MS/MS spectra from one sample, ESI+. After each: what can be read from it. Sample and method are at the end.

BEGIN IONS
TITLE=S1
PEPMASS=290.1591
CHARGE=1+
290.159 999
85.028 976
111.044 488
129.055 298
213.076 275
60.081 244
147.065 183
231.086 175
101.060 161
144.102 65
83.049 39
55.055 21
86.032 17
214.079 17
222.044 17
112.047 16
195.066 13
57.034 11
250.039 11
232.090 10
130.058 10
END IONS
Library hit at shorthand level: CAR 6:1;O2 | C13H23NO6 | [M+H]+. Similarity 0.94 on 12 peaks. Retention time: 0.5 min.
Peak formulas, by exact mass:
- 55.055 C4H7+
- 57.034 C3H5O+
- 60.081 C3H10N+
- 83.049 C5H7O+
- 85.028 C4H5O2+
- 101.060 C5H9O2+
- 111.044 C6H7O2+
- 129.055 C6H9O3+
- 144.102 C7H14NO2+
- 195.066 C10H11O4+
- 213.076 C10H13O5+
- 231.086 C10H15O6+
- 290.159 C13H24NO6+ (precursor)

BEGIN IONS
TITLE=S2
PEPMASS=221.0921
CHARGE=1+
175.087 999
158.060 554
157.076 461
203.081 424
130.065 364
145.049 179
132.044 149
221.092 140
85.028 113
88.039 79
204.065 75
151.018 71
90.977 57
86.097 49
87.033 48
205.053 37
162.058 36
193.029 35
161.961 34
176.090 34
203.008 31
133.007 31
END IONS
C11H13N2O3+; most likely C11H12N2O3 as [M+H]+. No structure assigned. Confidence 0.97. Retention time: 0.4 min.
Candidates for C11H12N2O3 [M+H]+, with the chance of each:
- 0.33 Oxindolylalanine, NC(CC1C(=O)Nc2ccccc21)C(=O)O
- 0.12 O=C(O)C1CC2(O)c3ccccc3NC2N1
- 0.05 O=CC1CC2(O)c3ccccc3NC2(O)N1
- 0.50 none of these
Peak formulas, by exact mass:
- 85.028 C4H5O2+
- 88.039 C3H6NO2+
- 130.065 C9H8N+
- 132.044 C8H6NO+
- 157.076 C10H9N2+
- 158.060 C10H8NO+
- 175.087 C10H11N2O+
- 203.081 C11H11N2O2+
- 204.065 C11H10NO3+
- 221.092 C11H13N2O3+ (precursor)

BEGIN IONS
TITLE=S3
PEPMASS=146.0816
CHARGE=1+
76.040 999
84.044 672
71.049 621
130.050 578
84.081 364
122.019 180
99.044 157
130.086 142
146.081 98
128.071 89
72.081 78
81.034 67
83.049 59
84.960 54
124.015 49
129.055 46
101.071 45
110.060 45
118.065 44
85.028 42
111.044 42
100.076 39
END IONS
C6H12NO3+; most likely C6H11NO3 as [M+H]+. No structure assigned. Likely class: Carboxylic acids and derivatives. Confidence 0.99. Retention time: 0.5 min.
Peak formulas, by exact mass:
- 71.049 C4H7O+
- 72.081 C4H10N+
- 76.040 C2H6NO2+
- 81.034 C5H5O+
- 83.049 C5H7O+
- 84.044 C4H6NO+
- 84.081 C5H10N+
- 85.028 C4H5O2+
- 99.044 C5H7O2+
- 110.060 C6H8NO+
- 111.044 C6H7O2+
- 128.071 C6H10NO2+
- 129.055 C6H9O3+
- 130.050 C5H8NO3+
- 146.081 C6H12NO3+ (precursor)

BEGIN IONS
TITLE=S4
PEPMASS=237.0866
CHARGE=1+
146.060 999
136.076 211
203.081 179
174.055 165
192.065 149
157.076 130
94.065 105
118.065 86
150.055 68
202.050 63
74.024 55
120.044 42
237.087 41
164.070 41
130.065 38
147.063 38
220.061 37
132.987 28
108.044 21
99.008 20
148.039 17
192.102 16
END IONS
C11H13N2O4+; most likely C11H12N2O4 as [M+H]+. No structure assigned. Confidence 0.95. Retention time: 0.5 min.
Candidates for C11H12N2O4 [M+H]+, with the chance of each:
- 0.22 O=C(O)C1CC2(OO)c3ccccc3NC2N1
- 0.11 NC(CC12OOC1Nc1ccccc12)C(=O)O
- 0.08 Formylkynurenine, NC(CC(=O)c1ccccc1NC=O)C(=O)O
- 0.07 O=C(O)C1CC2c3ccccc3N(O)C2(O)N1
- 0.06 2-amino-3-[(3S)-3-hydroperoxyindol-3-yl]propanoic acid, NC(CC1(OO)C=Nc2ccccc21)C(=O)O
- 0.46 none of these
Peak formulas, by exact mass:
- 74.024 C2H4NO2+
- 94.065 C6H8N+
- 118.065 C8H8N+
- 120.044 C7H6NO+
- 136.076 C8H10NO+
- 146.060 C9H8NO+
- 150.055 C8H8NO2+
- 157.076 C10H9N2+
- 164.070 C9H10NO2+
- 174.055 C10H8NO2+
- 192.065 C10H10NO3+
- 202.050 C11H8NO3+
- 237.087 C11H13N2O4+ (precursor)

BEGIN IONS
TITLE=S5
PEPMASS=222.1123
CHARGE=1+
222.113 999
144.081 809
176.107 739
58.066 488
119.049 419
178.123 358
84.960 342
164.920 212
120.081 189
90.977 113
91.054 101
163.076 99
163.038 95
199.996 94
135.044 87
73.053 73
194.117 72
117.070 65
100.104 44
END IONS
Ion formula C12H16NO3+; adduct and structure open. Confidence 0.99. Retention time: 0.7 min.
Peak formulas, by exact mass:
- 58.066 C3H8N+
- 91.054 C7H7+
- 117.070 C9H9+
- 119.049 C8H7O+
- 120.081 C8H10N+
- 135.044 C8H7O2+
- 144.081 C10H10N+
- 163.076 C10H11O2+
- 176.107 C11H14NO+
- 178.123 C11H16NO+
- 194.117 C11H16NO2+
- 222.113 C12H16NO3+ (precursor)

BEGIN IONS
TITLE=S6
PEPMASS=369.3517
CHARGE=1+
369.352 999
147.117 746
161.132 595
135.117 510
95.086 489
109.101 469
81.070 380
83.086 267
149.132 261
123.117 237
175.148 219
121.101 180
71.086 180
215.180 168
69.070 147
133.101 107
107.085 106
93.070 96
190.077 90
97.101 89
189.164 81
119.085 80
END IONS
Ion formula C27H45+; adduct and structure open. Confidence 1.00. Retention time: 0.6 min.
Peak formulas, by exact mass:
- 69.070 C5H9+
- 71.086 C5H11+
- 81.070 C6H9+
- 83.086 C6H11+
- 93.070 C7H9+
- 95.086 C7H11+
- 97.101 C7H13+
- 107.085 C8H11+
- 109.101 C8H13+
- 119.085 C9H11+
- 121.101 C9H13+
- 123.117 C9H15+
- 133.101 C10H13+
- 135.117 C10H15+
- 147.117 C11H15+
- 149.132 C11H17+
- 161.132 C12H17+
- 175.148 C13H19+
- 189.164 C14H21+
- 215.180 C16H23+
- 369.352 C27H45+ (precursor)

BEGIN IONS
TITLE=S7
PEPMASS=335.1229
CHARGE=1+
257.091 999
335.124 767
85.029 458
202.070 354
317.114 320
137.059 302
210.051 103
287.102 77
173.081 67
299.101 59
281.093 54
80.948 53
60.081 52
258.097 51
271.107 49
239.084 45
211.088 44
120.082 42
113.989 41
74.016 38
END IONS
C16H19N2O6+; most likely C16H18N2O6 as [M+H]+. No structure assigned. Confidence 0.91. Retention time: 0.6 min.
Peak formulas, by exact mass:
- 60.081 C3H10N+
- 85.029 C4H5O2+
- 120.082 C8H10N+
- 137.059 C8H9O2+
- 173.081 C8H13O4+
- 202.070 C8H12NO5+
- 257.091 C14H13N2O3+
- 271.107 C15H15N2O3+
- 281.093 C16H13N2O3+
- 287.102 C15H15N2O4+
- 299.101 C16H15N2O4+
- 317.114 C16H17N2O5+
- 335.124 C16H19N2O6+ (precursor)

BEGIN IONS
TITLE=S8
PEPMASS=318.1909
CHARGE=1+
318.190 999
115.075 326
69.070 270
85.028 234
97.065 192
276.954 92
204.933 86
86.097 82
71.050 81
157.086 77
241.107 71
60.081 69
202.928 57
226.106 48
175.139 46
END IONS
Lipid: CAR 8:1;O2 (C15H27NO6, [M+H]+). Retention time: 0.6 min.
Peak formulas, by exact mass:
- 60.081 C3H10N+
- 69.070 C5H9+
- 71.050 C4H7O+
- 85.028 C4H5O2+
- 86.097 C5H12N+
- 97.065 C6H9O+
- 115.075 C6H11O2+
- 157.086 C8H13O3+
- 241.107 C12H17O5+
- 318.190 C15H28NO6+ (precursor)

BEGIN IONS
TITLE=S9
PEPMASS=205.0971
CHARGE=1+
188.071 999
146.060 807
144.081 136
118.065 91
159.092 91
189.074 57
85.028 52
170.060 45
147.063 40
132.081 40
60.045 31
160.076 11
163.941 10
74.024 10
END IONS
Level 2: Tryptophan | C11H12N2O2 | [M+H]+ | NC(Cc1c[nH]c2ccccc12)C(=O)O The isomer O=C(O)CNCc1c[nH]c2ccccc12 fits about as well. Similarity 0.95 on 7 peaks. Retention time: 0.8 min.
Peak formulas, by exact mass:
- 74.024 C2H4NO2+
- 118.065 C8H8N+
- 132.081 C9H10N+
- 144.081 C10H10N+
- 146.060 C9H8NO+
- 159.092 C10H11N2+
- 160.076 C10H10NO+
- 170.060 C11H8NO+
- 188.071 C11H10NO2+

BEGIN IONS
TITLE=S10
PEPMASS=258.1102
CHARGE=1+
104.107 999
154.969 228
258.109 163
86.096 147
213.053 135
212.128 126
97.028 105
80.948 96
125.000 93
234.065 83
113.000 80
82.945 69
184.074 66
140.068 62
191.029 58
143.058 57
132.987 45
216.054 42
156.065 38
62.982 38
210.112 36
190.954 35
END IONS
Ion formula C8H21NO6P+; adduct and structure open. Likely class: Glycerophospholipids. Confidence 1.00. Retention time: 0.4 min.
Peak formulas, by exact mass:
- 86.096 C5H12N+
- 97.028 C5H5O2+
- 104.107 C5H14NO+
- 113.000 CH6O4P+
- 125.000 C2H6O4P+
- 184.074 C5H15NO4P+
- 213.053 C6H14O6P+
- 258.109 C8H21NO6P+ (precursor)

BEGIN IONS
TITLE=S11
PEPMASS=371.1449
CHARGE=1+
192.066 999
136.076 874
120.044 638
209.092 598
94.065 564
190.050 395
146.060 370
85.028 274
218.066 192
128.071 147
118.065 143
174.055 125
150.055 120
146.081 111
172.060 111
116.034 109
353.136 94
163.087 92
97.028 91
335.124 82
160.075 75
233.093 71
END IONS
C16H23N2O8+; most likely C16H22N2O8 as [M+H]+. No structure assigned. Confidence 0.99. Retention time: 0.6 min.
Candidates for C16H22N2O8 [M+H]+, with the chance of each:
- 0.19 NC(CC(=O)c1ccccc1NC1OC(CO)C(O)C(O)C1O)C(=O)O
- 0.09 Nc1ccccc1C(=O)CC(NC1OC(CO)C(O)C(O)C1O)C(=O)O (in silico)
- 0.03 Nc1ccccc1C(=O)CC(NCC(=O)C(O)C(O)C(O)CO)C(=O)O (in silico)
- 0.69 none of these
Peak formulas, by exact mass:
- 85.028 C4H5O2+
- 94.065 C6H8N+
- 97.028 C5H5O2+
- 116.034 C4H6NO3+
- 118.065 C8H8N+
- 120.044 C7H6NO+
- 128.071 C6H10NO2+
- 136.076 C8H10NO+
- 146.060 C9H8NO+
- 146.081 C6H12NO3+
- 150.055 C8H8NO2+
- 160.075 C10H10NO+
- 163.087 C9H11N2O+
- 172.060 C7H10NO4+
- 174.055 C10H8NO2+
- 190.050 C10H8NO3+
- 192.066 C10H10NO3+
- 209.092 C10H13N2O3+
- 218.066 C8H12NO6+
- 335.124 C16H19N2O6+
- 353.136 C16H21N2O7+

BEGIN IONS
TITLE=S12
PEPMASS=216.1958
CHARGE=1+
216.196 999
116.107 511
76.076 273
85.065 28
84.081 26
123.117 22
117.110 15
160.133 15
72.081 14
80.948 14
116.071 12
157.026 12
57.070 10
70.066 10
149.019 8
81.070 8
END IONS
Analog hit: 4-Hydroxy-1-(2-hydroxyethyl)-2,2,6,6-tetramethylpiperidine | CC1(C)CC(O)CC(C)(C)N1CCO | [M+H]+ | delta +14.0157 | +CH2. So [M+H]+ of C12H25NO2. The link is tentative. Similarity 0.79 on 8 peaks. Retention time: 0.5 min.
Peak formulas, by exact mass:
- 57.070 C4H9+
- 72.081 C4H10N+
- 76.076 C3H10NO+
- 81.070 C6H9+
- 84.081 C5H10N+
- 85.065 C5H9O+
- 116.107 C6H14NO+
- 123.117 C9H15+
- 216.196 C12H26NO2+ (precursor)

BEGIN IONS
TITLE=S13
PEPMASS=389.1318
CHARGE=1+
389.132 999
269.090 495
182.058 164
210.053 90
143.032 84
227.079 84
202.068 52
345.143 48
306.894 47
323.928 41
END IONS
C17H22N2NaO7+; most likely C17H22N2O7 as [M+Na]+. No structure assigned. Confidence 0.96. Retention time: 0.7 min.
Candidates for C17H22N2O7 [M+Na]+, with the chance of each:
- 0.20 O=CC(NC(Cc1c[nH]c2ccccc12)C(=O)O)C(O)C(O)C(O)CO (in silico)
- 0.07 O=C(O)C(Cc1c[nH]c2ccccc12)NCC(=O)C(O)C(O)C(O)CO
- 0.73 none of these
Peak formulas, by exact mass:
- 143.032 C4H8NaO4+
- 182.058 C10H9NNaO+
- 202.068 C6H13NNaO5+
- 210.053 C11H9NNaO2+
- 227.079 C11H12N2NaO2+
- 269.090 C13H14N2NaO3+
- 345.143 C16H22N2NaO5+
- 389.132 C17H22N2NaO7+ (precursor)

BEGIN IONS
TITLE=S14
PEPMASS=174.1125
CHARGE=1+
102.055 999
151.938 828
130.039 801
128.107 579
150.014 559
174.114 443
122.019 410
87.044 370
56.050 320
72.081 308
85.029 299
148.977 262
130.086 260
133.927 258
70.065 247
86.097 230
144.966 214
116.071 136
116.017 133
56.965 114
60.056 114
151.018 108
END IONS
Ion formula C8H16NO3+; adduct and structure open. Confidence 0.99. Retention time: 0.7 min.
Peak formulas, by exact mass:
- 56.050 C3H6N+
- 70.065 C4H8N+
- 72.081 C4H10N+
- 85.029 C4H5O2+
- 86.097 C5H12N+
- 87.044 C4H7O2+
- 102.055 C4H8NO2+
- 116.071 C5H10NO2+
- 128.107 C7H14NO+
- 130.086 C6H12NO2+
- 174.114 C8H16NO3+ (precursor)

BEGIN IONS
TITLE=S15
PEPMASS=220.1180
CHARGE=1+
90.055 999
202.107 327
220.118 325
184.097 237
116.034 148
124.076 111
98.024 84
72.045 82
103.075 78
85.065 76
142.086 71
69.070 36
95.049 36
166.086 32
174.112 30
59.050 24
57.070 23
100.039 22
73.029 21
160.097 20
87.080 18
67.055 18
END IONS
[M+H]+ of pantothenic acid (C9H17NO5); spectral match. CC(C)(CO)C(O)C(=O)NCCC(=O)O. Retention time: 0.5 min.
Peak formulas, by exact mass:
- 57.070 C4H9+
- 59.050 C3H7O+
- 67.055 C5H7+
- 69.070 C5H9+
- 72.045 C3H6NO+
- 73.029 C3H5O2+
- 85.065 C5H9O+
- 87.080 C5H11O+
- 90.055 C3H8NO2+
- 95.049 C6H7O+
- 98.024 C4H4NO2+
- 100.039 C4H6NO2+
- 103.075 C5H11O2+ (piece *C(O)C(C)(C)CO)
- 116.034 C4H6NO3+ (piece *C(=O)NCCC(=O)O)
- 124.076 C7H10NO+
- 142.086 C7H12NO2+
- 160.097 C7H14NO3+ (piece *CNC(=O)C(O)C(C)(C)CO)
- 166.086 C9H12NO2+
- 174.112 C8H16NO3+
- 184.097 C9H14NO3+
- 202.107 C9H16NO4+
- 220.118 C9H18NO5+ (precursor)

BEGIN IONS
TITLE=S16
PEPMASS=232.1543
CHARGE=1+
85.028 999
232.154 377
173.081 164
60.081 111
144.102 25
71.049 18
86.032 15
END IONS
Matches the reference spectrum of CAR 4:0: C11H22NO4, ion [M]+. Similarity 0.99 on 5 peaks. Retention time: 0.6 min.
Peak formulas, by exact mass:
- 60.081 C3H10N+
- 71.049 C4H7O+
- 85.028 C4H5O2+
- 144.102 C7H14NO2+
- 173.081 C8H13O4+
- 232.154 C11H22NO4+ (precursor)

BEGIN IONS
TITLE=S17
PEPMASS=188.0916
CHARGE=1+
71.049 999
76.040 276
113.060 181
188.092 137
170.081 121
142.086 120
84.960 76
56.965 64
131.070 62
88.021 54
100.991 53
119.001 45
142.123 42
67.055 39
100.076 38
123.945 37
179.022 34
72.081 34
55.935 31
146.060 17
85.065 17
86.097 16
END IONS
Ion formula C8H14NO4+; adduct and structure open. Confidence 1.00. Retention time: 0.5 min.
Candidates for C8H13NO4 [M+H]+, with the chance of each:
- 0.08 CCCC(=O)CC(=O)NCC(=O)O (in silico)
- 0.07 2-[[2-(oxolan-2-yl)acetyl]amino]acetic acid, O=C(O)CNC(=O)CC1CCCO1
- 0.85 none of these
Peak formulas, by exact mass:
- 71.049 C4H7O+
- 76.040 C2H6NO2+
- 113.060 C6H9O2+
- 131.070 C6H11O3+
- 142.086 C7H12NO2+
- 170.081 C8H12NO3+
- 188.092 C8H14NO4+ (precursor)

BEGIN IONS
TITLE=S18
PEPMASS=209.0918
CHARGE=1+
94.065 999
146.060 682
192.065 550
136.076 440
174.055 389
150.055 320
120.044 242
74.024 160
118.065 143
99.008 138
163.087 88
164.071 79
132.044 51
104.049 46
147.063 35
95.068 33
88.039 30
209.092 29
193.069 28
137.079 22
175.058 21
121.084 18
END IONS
Level 2: Kynurenine | C10H12N2O3 | [M+H]+ | Nc1ccccc1C(=O)CC(N)C(=O)O. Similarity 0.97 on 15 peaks. Retention time: 0.5 min.
Peak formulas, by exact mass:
- 74.024 C2H4NO2+
- 88.039 C3H6NO2+
- 94.065 C6H8N+ (piece *c1ccccc1N)
- 99.008 C4H3O3+
- 104.049 C7H6N+
- 118.065 C8H8N+
- 120.044 C7H6NO+ (piece *C(=O)c1ccccc1N)
- 132.044 C8H6NO+
- 136.076 C8H10NO+ (piece *CC(=O)c1ccccc1N)
- 146.060 C9H8NO+
- 150.055 C8H8NO2+
- 163.087 C9H11N2O+
- 164.071 C9H10NO2+
- 174.055 C10H8NO2+
- 192.065 C10H10NO3+
- 209.092 C10H13N2O3+ (precursor)

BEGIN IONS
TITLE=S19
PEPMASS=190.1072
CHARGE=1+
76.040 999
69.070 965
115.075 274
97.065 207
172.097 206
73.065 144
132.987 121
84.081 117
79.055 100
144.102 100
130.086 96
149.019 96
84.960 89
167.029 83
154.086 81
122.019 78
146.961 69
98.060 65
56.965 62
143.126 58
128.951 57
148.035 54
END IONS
Ion formula C8H16NO4+; adduct and structure open. Likely class: Carboxylic acids and derivatives. Confidence 1.00. Retention time: 0.4 min.
Peak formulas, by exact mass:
- 69.070 C5H9+
- 73.065 C4H9O+
- 76.040 C2H6NO2+
- 79.055 C6H7+
- 84.081 C5H10N+
- 97.065 C6H9O+
- 98.060 C5H8NO+
- 115.075 C6H11O2+
- 130.086 C6H12NO2+
- 144.102 C7H14NO2+
- 154.086 C8H12NO2+
- 172.097 C8H14NO3+

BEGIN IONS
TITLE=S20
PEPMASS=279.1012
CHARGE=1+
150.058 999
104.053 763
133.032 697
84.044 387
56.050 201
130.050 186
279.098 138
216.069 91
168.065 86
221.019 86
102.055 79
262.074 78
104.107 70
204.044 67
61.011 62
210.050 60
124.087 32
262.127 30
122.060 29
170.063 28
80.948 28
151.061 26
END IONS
[M+H]+, C10H18N2O5S, CSCCC(NC(=O)CCC(N)C(=O)O)C(=O)O, gamma-Glutamylmethionine [level 2]. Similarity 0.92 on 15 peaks. Retention time: 0.5 min.
Peak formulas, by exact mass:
- 56.050 C3H6N+
- 61.011 C2H5S+
- 84.044 C4H6NO+
- 102.055 C4H8NO2+ (piece *CCC(N)C(=O)O)
- 104.053 C4H10NS+
- 122.060 C7H8NO+
- 130.050 C5H8NO3+ (piece *C(=O)CCC(N)C(=O)O)
- 133.032 C5H9O2S+ (piece *C(CCSC)C(=O)O)
- 150.058 C5H12NO2S+ (piece *NC(CCSC)C(=O)O)
- 168.065 C8H10NO3+
- 170.063 C8H12NOS+
- 216.069 C9H14NO3S+
- 262.074 C10H16NO5S+
- 279.098 C10H19N2O5S+ (precursor)

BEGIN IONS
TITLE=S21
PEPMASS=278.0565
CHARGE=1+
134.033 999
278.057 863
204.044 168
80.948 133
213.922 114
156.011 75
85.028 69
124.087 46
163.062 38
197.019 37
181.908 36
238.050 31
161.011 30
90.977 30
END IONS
Not annotated. Retention time: 0.8 min.

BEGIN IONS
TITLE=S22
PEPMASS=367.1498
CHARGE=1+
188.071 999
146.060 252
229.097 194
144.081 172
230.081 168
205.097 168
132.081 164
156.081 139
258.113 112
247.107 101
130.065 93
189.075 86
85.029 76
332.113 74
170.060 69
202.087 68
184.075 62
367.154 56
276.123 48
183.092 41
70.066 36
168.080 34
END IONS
[M+H]+ of C17H22N2O7. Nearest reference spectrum 1-beta-D-Glucopyranosyl-L-tryptophan, c1(CC(N)C(=O)O)cn(C2OC(CO)C(O)C(O)C2O)c2ccccc12; the fit is partial, so an isomer is as likely. Retention time: 0.6 min.
Peak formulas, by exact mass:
- 85.029 C4H5O2+
- 130.065 C9H8N+
- 132.081 C9H10N+
- 144.081 C10H10N+
- 146.060 C9H8NO+
- 156.081 C11H10N+
- 168.080 C12H10N+
- 170.060 C11H8NO+
- 183.092 C12H11N2+
- 184.075 C12H10NO+
- 188.071 C11H10NO2+
- 202.087 C12H12NO2+
- 229.097 C13H13N2O2+
- 230.081 C13H12NO3+
- 258.113 C15H16NO3+
- 276.123 C15H18NO4+
- 332.113 C17H18NO6+
- 367.154 C17H23N2O7+ (precursor)

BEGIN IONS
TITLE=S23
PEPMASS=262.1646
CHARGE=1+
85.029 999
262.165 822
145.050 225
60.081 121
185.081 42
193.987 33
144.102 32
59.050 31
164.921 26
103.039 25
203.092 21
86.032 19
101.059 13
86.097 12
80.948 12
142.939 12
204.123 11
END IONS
Level 3: CAR 5:0;O | C12H23NO5 | [M+H]+. Retention time: 0.4 min.
Peak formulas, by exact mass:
- 60.081 C3H10N+
- 85.029 C4H5O2+
- 145.050 C6H9O4+
- 185.081 C9H13O4+
- 262.165 C12H24NO5+ (precursor)

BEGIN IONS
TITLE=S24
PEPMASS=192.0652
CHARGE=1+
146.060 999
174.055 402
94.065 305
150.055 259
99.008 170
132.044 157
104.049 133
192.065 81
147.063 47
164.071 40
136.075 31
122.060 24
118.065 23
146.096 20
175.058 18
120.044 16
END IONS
Ion formula C10H10NO3+; adduct and structure open. Confidence 1.00. Retention time: 0.5 min.
Peak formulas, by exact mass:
- 94.065 C6H8N+
- 99.008 C4H3O3+
- 104.049 C7H6N+
- 132.044 C8H6NO+
- 146.060 C9H8NO+
- 150.055 C8H8NO2+
- 164.071 C9H10NO2+
- 174.055 C10H8NO2+
- 192.065 C10H10NO3+ (precursor)

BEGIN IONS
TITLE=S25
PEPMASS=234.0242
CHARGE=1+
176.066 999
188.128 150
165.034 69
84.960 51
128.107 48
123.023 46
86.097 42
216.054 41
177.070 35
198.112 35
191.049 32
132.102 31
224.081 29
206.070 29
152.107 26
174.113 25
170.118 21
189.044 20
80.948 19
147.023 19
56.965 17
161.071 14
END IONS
Not annotated. Retention time: 0.4 min.
